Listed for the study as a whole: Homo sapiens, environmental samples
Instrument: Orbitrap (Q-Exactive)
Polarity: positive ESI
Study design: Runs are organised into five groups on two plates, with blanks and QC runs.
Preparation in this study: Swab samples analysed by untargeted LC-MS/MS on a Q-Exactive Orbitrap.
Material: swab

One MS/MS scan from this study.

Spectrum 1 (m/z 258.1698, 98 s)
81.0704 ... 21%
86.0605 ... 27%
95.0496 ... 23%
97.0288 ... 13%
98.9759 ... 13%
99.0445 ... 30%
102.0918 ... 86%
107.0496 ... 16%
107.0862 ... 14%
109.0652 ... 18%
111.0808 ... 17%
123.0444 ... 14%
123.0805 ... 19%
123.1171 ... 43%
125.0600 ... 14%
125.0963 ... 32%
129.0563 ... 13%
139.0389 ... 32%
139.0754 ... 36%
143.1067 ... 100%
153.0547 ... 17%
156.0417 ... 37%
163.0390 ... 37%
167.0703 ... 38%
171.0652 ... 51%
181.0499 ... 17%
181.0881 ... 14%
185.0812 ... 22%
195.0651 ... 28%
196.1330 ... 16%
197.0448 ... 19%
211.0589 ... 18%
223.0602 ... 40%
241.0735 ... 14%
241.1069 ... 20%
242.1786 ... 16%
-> Composition C13H24NO4+; not identified further. Estimated probability 0.93.
Annotated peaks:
- m/z 81.0704 C6H9+
- m/z 95.0496 C6H7O+
- m/z 97.0288 C5H5O2+
- m/z 99.0445 C5H7O2+
- m/z 107.0496 C7H7O+
- m/z 107.0862 C8H11+
- m/z 109.0652 C7H9O+
- m/z 111.0808 C7H11O+
- m/z 123.0444 C7H7O2+
- m/z 123.1171 C9H15+
- m/z 125.0600 C7H9O2+
- m/z 139.0389 C7H7O3+
- m/z 139.0754 C8H11O2+
- m/z 143.1067 C8H15O2+
- m/z 156.0417 C7H8O4+•
- m/z 171.0652 C8H11O4+ loss of C5H13N
- m/z 185.0812 C9H13O4+ loss of C4H11N
- m/z 196.1330 C11H18NO2+ loss of C2H6O2
